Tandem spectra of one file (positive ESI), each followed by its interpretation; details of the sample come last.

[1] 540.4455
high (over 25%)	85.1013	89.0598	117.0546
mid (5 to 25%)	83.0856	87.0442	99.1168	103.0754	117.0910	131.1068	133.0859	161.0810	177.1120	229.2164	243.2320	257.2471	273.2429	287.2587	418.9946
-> Likely formula C28H58O8 ([M+NH4]+, ion C28H62NO8+). Likely class: Organooxygen compounds. Observed at 11.1 min.
Annotated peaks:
83.0856 C6H11+
85.1013 C6H13+
87.0442 C4H7O2+
99.1168 C7H15+
103.0754 C5H11O2+
117.0546 C5H9O3+
117.0910 C6H13O2+
131.1068 C7H15O2+
161.0810 C7H13O4+
229.2164 C14H29O2+
243.2320 C15H31O2+
257.2471 C16H33O2+
273.2429 C16H33O3+
287.2587 C17H35O3+

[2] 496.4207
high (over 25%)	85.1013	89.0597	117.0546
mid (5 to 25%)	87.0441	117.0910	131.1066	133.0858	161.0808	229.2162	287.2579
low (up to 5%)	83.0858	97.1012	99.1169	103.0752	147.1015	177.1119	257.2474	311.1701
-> Likely formula C26H54O7 ([M+NH4]+, ion C26H58NO7+). Likely class: Organooxygen compounds. Observed at 11.2 min.
Annotated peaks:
83.0858 C6H11+
85.1013 C6H13+
87.0441 C4H7O2+
117.0546 C5H9O3+
117.0910 C6H13O2+
131.1066 C7H15O2+
147.1015 C7H15O3+
161.0808 C7H13O4+
229.2162 C14H29O2+

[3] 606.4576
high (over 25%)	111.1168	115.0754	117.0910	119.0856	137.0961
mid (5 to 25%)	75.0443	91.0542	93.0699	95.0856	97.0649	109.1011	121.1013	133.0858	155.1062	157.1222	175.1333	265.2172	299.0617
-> Ion formula C30H65NNaO9+; adduct and structure open. Another ion of the same compound would help confirm this. Observed at 11.2 min.
Annotated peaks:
75.0443 C3H7O2+
91.0542 C7H7+
93.0699 C7H9+
95.0856 C7H11+
97.0649 C6H9O+
109.1011 C8H13+
111.1168 C8H15+
115.0754 C6H11O2+
117.0910 C6H13O2+
119.0856 C9H11+
121.1013 C9H13+
133.0858 C6H13O3+
137.0961 C9H13O+
155.1062 C9H15O2+
157.1222 C9H17O2+
175.1333 C9H19O3+

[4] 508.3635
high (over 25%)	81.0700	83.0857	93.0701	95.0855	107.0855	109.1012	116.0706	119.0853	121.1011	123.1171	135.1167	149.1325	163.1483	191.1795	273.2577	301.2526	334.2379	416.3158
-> Ion formula C29H50NO6+; adduct and structure open. Observed at 11.2 min.
Annotated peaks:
81.0700 C6H9+
83.0857 C6H11+
93.0701 C7H9+
95.0855 C7H11+
107.0855 C8H11+
109.1012 C8H13+
116.0706 C5H10NO2+
119.0853 C9H11+
121.1011 C9H13+
123.1171 C9H15+
135.1167 C10H15+
149.1325 C11H17+
163.1483 C12H19+
191.1795 C14H23+
273.2577 C20H33+
301.2526 C21H33O+
334.2379 C20H32NO3+
416.3158 C26H42NO3+

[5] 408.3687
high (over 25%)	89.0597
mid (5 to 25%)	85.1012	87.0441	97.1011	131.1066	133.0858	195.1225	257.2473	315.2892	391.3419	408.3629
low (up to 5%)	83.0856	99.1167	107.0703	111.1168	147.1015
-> Likely formula C22H46O5 ([M+NH4]+, ion C22H50NO5+). Observed at 11.3 min.
Annotated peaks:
85.1012 C6H13+
87.0441 C4H7O2+
97.1011 C7H13+
131.1066 C7H15O2+
147.1015 C7H15O3+
195.1225 C8H19O5+
315.2892 C19H39O3+
391.3419 C22H47O5+
Chance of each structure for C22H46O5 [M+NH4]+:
CCCCCCCCCCCCOCCOCCOCC(C)OCC(C)O (in silico), p=5%
2-[2-[2-(2-tetradecoxyethoxy)ethoxy]ethoxy]ethanol, CCCCCCCCCCCCCCOCCOCCOCCOCCO, p=5%
none of these, p=90%

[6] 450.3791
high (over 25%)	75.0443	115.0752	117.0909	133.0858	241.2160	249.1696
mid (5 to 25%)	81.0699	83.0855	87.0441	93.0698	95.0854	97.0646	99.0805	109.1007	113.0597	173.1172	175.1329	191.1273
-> Ion formula C24H52NO6+; adduct and structure open. Observed at 11.3 min.
Annotated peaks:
75.0443 C3H7O2+
81.0699 C6H9+
83.0855 C6H11+
87.0441 C4H7O2+
93.0698 C7H9+
95.0854 C7H11+
97.0646 C6H9O+
99.0805 C6H11O+
109.1007 C8H13+
113.0597 C6H9O2+
115.0752 C6H11O2+
117.0909 C6H13O2+
173.1172 C9H17O3+
175.1329 C9H19O3+
191.1273 C9H19O4+
241.2160 C15H29O2+
249.1696 C12H25O5+

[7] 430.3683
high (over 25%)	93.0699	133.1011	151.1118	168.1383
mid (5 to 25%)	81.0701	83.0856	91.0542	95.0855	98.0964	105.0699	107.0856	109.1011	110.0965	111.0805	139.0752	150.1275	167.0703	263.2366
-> Ion formula C28H48NO2+; adduct and structure open. Observed at 11.4 min.
Annotated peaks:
81.0701 C6H9+
83.0856 C6H11+
91.0542 C7H7+
93.0699 C7H9+
95.0855 C7H11+
98.0964 C6H12N+
105.0699 C8H9+
107.0856 C8H11+
109.1011 C8H13+
110.0965 C7H12N+
111.0805 C7H11O+
133.1011 C10H13+
139.0752 C8H11O2+
150.1275 C10H16N+
151.1118 C10H15O+
168.1383 C10H18NO+
263.2366 C18H31O+

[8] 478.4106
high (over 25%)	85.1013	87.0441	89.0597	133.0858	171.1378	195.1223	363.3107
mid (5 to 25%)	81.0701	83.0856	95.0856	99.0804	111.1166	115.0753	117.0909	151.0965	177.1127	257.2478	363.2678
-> Likely formula C26H52O6 ([M+NH4]+, ion C26H56NO6+). Observed at 11.4 min.
Annotated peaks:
81.0701 C6H9+
83.0856 C6H11+
85.1013 C6H13+
87.0441 C4H7O2+
95.0856 C7H11+
99.0804 C6H11O+
111.1166 C8H15+
115.0753 C6H11O2+
117.0909 C6H13O2+
151.0965 C6H15O4+
171.1378 C10H19O2+
195.1223 C8H19O5+
257.2478 C16H33O2+
363.3107 C20H43O5+

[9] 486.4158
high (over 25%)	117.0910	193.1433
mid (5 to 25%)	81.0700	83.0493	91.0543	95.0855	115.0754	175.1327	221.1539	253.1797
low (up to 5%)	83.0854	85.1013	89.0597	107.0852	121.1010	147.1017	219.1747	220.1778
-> Level 4: C28H56NO5+. Observed at 11.5 min.
Annotated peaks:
81.0700 C6H9+
83.0493 C5H7O+
85.1013 C6H13+
91.0543 C7H7+
95.0855 C7H11+
107.0852 C8H11+
115.0754 C6H11O2+
117.0910 C6H13O2+
147.1017 C7H15O3+
175.1327 C9H19O3+
193.1433 C9H21O4+
219.1747 C15H23O+
221.1539 C14H21O2+
253.1797 C15H25O3+

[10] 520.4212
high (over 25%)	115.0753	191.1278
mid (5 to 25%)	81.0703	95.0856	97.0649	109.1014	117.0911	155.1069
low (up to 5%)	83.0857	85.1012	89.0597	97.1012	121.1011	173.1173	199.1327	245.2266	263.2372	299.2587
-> Likely formula C28H54O7 ([M+NH4]+, ion C28H58NO7+). Observed at 11.5 min.
Annotated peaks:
81.0703 C6H9+
83.0857 C6H11+
95.0856 C7H11+
97.0649 C6H9O+
109.1014 C8H13+
115.0753 C6H11O2+
117.0911 C6H13O2+
155.1069 C9H15O2+
173.1173 C9H17O3+
191.1278 C9H19O4+
199.1327 C11H19O3+
245.2266 C18H29+
263.2372 C18H31O+
299.2587 C18H35O3+

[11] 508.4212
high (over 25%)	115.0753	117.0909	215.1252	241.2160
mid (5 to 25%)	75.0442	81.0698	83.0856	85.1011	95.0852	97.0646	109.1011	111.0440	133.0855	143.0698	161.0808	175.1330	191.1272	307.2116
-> Likely formula C27H54O7 ([M+NH4]+, ion C27H58NO7+). Observed at 11.5 min.
Annotated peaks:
75.0442 C3H7O2+
81.0698 C6H9+
83.0856 C6H11+
85.1011 C6H13+
95.0852 C7H11+
97.0646 C6H9O+
109.1011 C8H13+
111.0440 C6H7O2+
115.0753 C6H11O2+
117.0909 C6H13O2+
143.0698 C7H11O3+
161.0808 C7H13O4+
175.1330 C9H19O3+
191.1272 C9H19O4+
241.2160 C15H29O2+
307.2116 C15H31O6+

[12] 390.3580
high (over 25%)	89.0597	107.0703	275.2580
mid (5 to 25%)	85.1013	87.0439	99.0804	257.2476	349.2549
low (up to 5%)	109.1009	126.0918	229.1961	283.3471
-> Best ion formula, uncertain: C22H48NO4+. Observed at 11.5 min.
Annotated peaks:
85.1013 C6H13+
87.0439 C4H7O2+
99.0804 C6H11O+
107.0703 C4H11O3+
257.2476 C16H33O2+
275.2580 C16H35O3+

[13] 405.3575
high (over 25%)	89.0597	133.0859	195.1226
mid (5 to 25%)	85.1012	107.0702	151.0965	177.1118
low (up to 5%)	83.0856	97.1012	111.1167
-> Ion formula C23H49O5+; adduct and structure open. Observed at 11.6 min.
Annotated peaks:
85.1012 C6H13+
97.1012 C7H13+
107.0702 C4H11O3+
151.0965 C6H15O4+
195.1226 C8H19O5+

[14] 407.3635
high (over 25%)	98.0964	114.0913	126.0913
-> Ion formula C25H47N2O2+; adduct and structure open. Observed at 11.6 min.
Annotated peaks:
98.0964 C6H12N+
114.0913 C6H12NO+
126.0913 C7H12NO+

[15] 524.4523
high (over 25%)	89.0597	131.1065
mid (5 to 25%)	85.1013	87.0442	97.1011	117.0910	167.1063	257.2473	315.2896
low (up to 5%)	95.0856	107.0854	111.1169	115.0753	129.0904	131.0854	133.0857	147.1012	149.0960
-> Likely formula C28H58O7 ([M+NH4]+, ion C28H62NO7+). Likely class: Organooxygen compounds. Observed at 11.7 min.
Annotated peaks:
85.1013 C6H13+
87.0442 C4H7O2+
97.1011 C7H13+
107.0854 C8H11+
111.1169 C8H15+
117.0910 C6H13O2+
129.0904 C7H13O2+
131.1065 C7H15O2+
147.1012 C7H15O3+
167.1063 C10H15O2+
257.2473 C16H33O2+

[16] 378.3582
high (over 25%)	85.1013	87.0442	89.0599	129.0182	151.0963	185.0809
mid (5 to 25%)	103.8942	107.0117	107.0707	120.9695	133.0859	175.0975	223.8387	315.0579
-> Likely formula C21H44O4 ([M+NH4]+, ion C21H48NO4+). Likely class: Organooxygen compounds. Observed at 11.7 min.
Annotated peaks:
85.1013 C6H13+
87.0442 C4H7O2+
107.0707 C4H11O3+
151.0963 C6H15O4+
Chance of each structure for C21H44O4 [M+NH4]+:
2-[2-(2-pentadecoxyethoxy)ethoxy]ethanol, CCCCCCCCCCCCCCCOCCOCCOCCO, p=46%
none of these, p=54%

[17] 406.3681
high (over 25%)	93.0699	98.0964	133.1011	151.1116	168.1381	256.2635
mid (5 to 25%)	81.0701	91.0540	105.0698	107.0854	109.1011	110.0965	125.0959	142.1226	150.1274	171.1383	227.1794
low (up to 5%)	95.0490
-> Ion formula C26H48NO2+; adduct and structure open. Observed at 11.7 min.
Annotated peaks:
81.0701 C6H9+
91.0540 C7H7+
93.0699 C7H9+
95.0490 C6H7O+
98.0964 C6H12N+
105.0698 C8H9+
107.0854 C8H11+
109.1011 C8H13+
110.0965 C7H12N+
125.0959 C8H13O+
133.1011 C10H13+
142.1226 C8H16NO+
150.1274 C10H16N+
151.1116 C10H15O+
168.1381 C10H18NO+
171.1383 C10H19O2+
256.2635 C16H34NO+

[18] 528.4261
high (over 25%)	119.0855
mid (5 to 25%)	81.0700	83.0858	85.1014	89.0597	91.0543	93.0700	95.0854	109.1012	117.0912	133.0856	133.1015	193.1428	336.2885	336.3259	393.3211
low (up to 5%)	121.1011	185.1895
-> Best ion formula, uncertain: C30H58NO6+. Observed at 11.7 min.
Annotated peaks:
81.0700 C6H9+
83.0858 C6H11+
85.1014 C6H13+
91.0543 C7H7+
93.0700 C7H9+
95.0854 C7H11+
109.1012 C8H13+
117.0912 C6H13O2+
119.0855 C9H11+
121.1011 C9H13+
133.1015 C10H13+
185.1895 C12H25O+
193.1428 C9H21O4+
336.2885 C21H38NO2+
336.3259 C22H42NO+
393.3211 C21H45O6+

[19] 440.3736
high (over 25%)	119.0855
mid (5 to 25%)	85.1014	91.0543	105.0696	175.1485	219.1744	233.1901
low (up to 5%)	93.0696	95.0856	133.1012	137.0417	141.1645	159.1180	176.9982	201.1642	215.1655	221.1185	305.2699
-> Likely formula C26H46O4 ([M+NH4]+, ion C26H50NO4+). Likely class: Benzene and substituted derivatives. Observed at 12.0 min.
Annotated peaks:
85.1014 C6H13+
91.0543 C7H7+
95.0856 C7H11+
105.0696 C8H9+
119.0855 C9H11+
175.1485 C13H19+
219.1744 C15H23O+
233.1901 C16H25O+

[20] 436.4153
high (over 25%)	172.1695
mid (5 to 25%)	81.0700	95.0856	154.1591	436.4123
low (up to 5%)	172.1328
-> Ion formula C28H54NO2+; adduct and structure open. Observed at 12.0 min.
Annotated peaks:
81.0700 C6H9+
95.0856 C7H11+
154.1591 C10H20N+
172.1695 C10H22NO+
436.4123 C28H54NO2+ (precursor)

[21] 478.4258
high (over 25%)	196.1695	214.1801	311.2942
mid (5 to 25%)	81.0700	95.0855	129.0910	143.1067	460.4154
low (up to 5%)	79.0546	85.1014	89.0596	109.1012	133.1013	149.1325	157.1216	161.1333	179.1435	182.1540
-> Ion formula C30H56NO3+; adduct and structure open. Likely class: Fatty Acyls. Observed at 12.0 min.
Annotated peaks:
81.0700 C6H9+
85.1014 C6H13+
95.0855 C7H11+
129.0910 C7H13O2+
133.1013 C10H13+
143.1067 C8H15O2+
182.1540 C11H20NO+
196.1695 C12H22NO+
214.1801 C12H24NO2+
311.2942 C20H39O2+
460.4154 C30H54NO2+

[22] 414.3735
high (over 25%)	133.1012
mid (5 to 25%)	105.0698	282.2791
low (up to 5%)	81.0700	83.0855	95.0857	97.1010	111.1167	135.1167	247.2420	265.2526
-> Likely formula C28H47NO ([M+H]+, ion C28H48NO+). Observed at 12.2 min.
Annotated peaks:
105.0698 C8H9+
133.1012 C10H13+
282.2791 C18H36NO+

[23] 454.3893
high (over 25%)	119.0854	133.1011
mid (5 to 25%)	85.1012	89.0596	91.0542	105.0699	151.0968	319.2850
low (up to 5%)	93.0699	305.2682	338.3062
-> Best ion formula, uncertain: C27H52NO4+. Observed at 12.2 min.
Annotated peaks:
85.1012 C6H13+
91.0542 C7H7+
105.0699 C8H9+
119.0854 C9H11+
133.1011 C10H13+
151.0968 C6H15O4+
319.2850 C18H39O4+

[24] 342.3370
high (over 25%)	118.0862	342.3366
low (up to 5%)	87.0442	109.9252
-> Ion formula C21H44NO2+; adduct and structure open. Observed at 12.6 min.
Annotated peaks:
87.0442 C4H7O2+
118.0862 C5H12NO2+
342.3366 C21H44NO2+ (precursor)

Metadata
Source given for the study: environmental samples
MS platform: Q Exactive
Preparation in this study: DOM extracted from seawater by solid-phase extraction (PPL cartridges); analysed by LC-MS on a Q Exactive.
Setting: coral reef
Extract: solid-phase extraction (PPL)
Material: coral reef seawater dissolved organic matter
Method: Q Exactive LC-MS
Dataset: DOM - Curacao Coral Reef
Tags: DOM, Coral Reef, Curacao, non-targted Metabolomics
